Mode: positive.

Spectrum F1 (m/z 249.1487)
[249.1485, 100] [C15H21O3+ precursor],[217.1224, 65] [C14H17O2+],[189.1273, 43] [C13H17O+],[171.1169, 39] [C13H15+],[189.0912, 32] [C12H13O2+],[175.1118, 31] [C12H15O+],[161.0962, 22] [C11H13O+],[199.1118, 21] [C14H15O+],[147.0806, 18] [C10H11O+],[129.0699, 17] [C10H9+]
ID: The ion is C15H21O3+. (p = 1.00). RT 8.4 min.

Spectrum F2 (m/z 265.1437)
[187.1119, 100] [C13H15O+],[219.1382, 74] [C14H19O2+],[205.1224, 58] [C13H17O2+],[145.1012, 57] [C11H13+],[265.1430, 56] [C15H21O4+ precursor],[191.1068, 50] [C12H15O2+],[233.1176, 43] [C14H17O3+],[159.1169, 43] [C12H15+],[205.0862, 41] [C12H13O3+],[173.0962, 40] [C12H13O+]
ID: The ion is C15H21O4+. (p = 1.00). RT 8.5 min.

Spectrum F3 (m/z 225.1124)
[193.0861, 100] [C11H13O3+],[147.0805, 80] [C10H11O+],[119.0856, 44] [C9H11+],[137.0962, 39] [C9H13O+],[165.0912, 32] [C10H13O2+],[91.0543, 25] [C7H7+],[175.0754, 24] [C11H11O2+],[105.0700, 22] [C8H9+],[123.0805, 15] [C8H11O+],[129.0699, 13] [C10H9+]
ID: The ion is C12H17O4+. (p = 1.00). RT 8.5 min.

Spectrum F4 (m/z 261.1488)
[169.1013, 100] [C13H13+],[261.1490, 56] [C16H21O3+ precursor],[187.1118, 36] [C13H15O+],[229.1226, 35] [C15H17O2+],[211.1120, 28] [C15H15O+],[201.1274, 21] [C14H17O+],[183.1170, 21] [C14H15+],[243.1376, 10] [C16H19O2+],[159.1170, 9] [C12H15+],[185.0961, 9] [C13H13O+]
ID: The ion is C16H21O3+. (p = 1.00). RT 8.8 min.

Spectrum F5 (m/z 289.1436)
[169.1013, 100] [C13H13+],[257.1172, 83] [C16H17O3+],[229.1222, 56] [C15H17O2+],[211.1119, 54] [C15H15O+],[289.1441, 51] [C17H21O4+ precursor],[215.1067, 32] [C14H15O2+],[239.1067, 32] [C16H15O2+],[187.1118, 31] [C13H15O+],[271.1334, 30] [C17H19O3+],[183.1168, 28] [C14H15+]
ID: The ion is C17H21O4+. (p = 1.00). RT 8.8 min.

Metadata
Source given for the study: environmental samples
MS platform: Q Exactive
Study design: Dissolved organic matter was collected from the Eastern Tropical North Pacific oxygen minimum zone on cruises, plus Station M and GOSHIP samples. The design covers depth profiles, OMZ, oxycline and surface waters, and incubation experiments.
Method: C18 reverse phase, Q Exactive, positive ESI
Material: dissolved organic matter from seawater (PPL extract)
Extract: solid phase extraction (PPL), methanol
Study: Lab ETNP 2017 and 2018
Keywords: DOM, marine metabolomes
